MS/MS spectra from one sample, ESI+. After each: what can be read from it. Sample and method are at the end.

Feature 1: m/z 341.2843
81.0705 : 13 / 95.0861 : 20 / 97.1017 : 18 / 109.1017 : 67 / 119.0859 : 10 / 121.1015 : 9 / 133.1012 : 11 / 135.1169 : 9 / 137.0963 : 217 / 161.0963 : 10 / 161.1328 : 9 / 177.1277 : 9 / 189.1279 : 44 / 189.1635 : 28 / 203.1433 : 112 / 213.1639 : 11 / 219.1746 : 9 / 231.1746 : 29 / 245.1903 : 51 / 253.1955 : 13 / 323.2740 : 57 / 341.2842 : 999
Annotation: Ion formula probably C24H37O+. (p = 0.74). Retention 604 s.
Candidates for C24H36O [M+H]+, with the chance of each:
CC(=O)C1=CCC2(C)C3CCC4C(C)(C)CCCC4(C)C3=CCC12C (in silico) (6%)
CC1=CC2C3C(C)(C)C3(C)C(C)C(C)C2(C)C2C=C(C)C(=O)C2(C)C1 (5%)
CC1(C)CCCC2(C)C3CCC4(C)C5COCC5=CCC4C3=CCC12 (in silico) (3%)
none of these (86%)

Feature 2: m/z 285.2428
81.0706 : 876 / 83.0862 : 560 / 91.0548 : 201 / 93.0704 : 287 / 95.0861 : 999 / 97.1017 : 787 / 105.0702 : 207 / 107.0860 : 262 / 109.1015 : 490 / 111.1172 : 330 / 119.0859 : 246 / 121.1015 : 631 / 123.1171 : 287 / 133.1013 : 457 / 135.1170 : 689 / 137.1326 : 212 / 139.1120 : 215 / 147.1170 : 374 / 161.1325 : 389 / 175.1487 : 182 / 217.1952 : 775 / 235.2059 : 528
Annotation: Composition C17H33O3+; not identified further. (p = 1.00). Retention 308 s.

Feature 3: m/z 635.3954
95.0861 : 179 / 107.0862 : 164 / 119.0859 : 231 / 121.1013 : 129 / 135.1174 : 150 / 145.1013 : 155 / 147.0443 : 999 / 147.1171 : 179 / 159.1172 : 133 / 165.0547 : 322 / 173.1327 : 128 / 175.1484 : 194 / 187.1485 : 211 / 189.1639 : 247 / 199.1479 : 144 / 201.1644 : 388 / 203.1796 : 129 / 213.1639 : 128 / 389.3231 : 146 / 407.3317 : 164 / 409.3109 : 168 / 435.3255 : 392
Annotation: C39H55O7+; most likely C39H54O7 as [M+H]+. No structure assigned. (p = 0.99). Retention 386 s.

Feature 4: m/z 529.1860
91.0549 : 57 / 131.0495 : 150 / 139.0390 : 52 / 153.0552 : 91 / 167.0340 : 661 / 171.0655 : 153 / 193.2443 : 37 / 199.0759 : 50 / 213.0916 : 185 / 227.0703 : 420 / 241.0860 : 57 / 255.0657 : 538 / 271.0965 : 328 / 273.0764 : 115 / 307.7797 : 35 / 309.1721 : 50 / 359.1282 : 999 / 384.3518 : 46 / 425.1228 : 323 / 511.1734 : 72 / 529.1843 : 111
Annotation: C31H29O8+; most likely C31H28O8 as [M+H]+. No structure assigned. (p = 0.95). Retention 370 s.

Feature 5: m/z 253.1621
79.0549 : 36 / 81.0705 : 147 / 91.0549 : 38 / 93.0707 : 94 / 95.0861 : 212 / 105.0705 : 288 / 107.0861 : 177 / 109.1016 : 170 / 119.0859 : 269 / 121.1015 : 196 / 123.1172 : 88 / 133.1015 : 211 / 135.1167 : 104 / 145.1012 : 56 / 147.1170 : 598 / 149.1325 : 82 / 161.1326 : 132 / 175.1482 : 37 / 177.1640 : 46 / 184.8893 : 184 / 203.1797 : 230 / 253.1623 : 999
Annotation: Ion formula probably C15H25OS+. (p = 0.58). Retention 317 s.

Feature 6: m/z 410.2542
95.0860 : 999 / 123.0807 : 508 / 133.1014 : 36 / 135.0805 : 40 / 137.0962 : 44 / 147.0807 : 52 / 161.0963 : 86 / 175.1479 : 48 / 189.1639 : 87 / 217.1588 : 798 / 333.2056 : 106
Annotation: Level 2: C22H32O6 | [M+NH4]+ | CC(=O)OC1(C)C(OC(=O)C2(C)OC2C)CCC2(C)CC(=O)C(=C(C)C)CC21 Isomers are not excluded. Retention 325 s.

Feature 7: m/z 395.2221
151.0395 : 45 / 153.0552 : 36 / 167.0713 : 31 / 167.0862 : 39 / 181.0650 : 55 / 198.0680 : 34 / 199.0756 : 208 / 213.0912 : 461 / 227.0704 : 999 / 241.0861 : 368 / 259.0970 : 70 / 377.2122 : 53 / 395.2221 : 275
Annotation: Composition C25H31O4+; not identified further. (p = 0.99). Retention 362 s.

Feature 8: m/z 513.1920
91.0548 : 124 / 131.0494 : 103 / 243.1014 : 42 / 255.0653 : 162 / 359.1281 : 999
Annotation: C31H29O7+; most likely C31H28O7 as [M+H]+. No structure assigned. (p = 0.97). Retention 405 s.
Candidates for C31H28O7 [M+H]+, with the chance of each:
COc1cc(O)c(C(c2ccccc2)c2c(O)c(C)c(O)c3c2OC(c2ccccc2)CC3=O)c(O)c1C (10%)
none of these (90%)

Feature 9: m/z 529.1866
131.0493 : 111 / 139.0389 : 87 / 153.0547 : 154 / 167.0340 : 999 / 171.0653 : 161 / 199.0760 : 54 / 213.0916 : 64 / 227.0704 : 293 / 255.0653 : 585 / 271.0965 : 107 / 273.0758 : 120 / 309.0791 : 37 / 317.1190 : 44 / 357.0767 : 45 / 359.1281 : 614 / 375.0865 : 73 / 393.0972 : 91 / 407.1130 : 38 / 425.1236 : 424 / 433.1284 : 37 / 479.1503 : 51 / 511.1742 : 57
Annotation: C31H29O8+; most likely C31H28O8 as [M+H]+. No structure assigned. (p = 0.96). Retention 338 s.

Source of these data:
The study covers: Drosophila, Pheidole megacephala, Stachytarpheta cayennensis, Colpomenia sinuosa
Acquired on: Q Exactive
Method: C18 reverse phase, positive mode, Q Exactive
Extract: methanol-water (7:3)
Latitude and longitude as deposited: 21.64 N, 158.06 W
Project: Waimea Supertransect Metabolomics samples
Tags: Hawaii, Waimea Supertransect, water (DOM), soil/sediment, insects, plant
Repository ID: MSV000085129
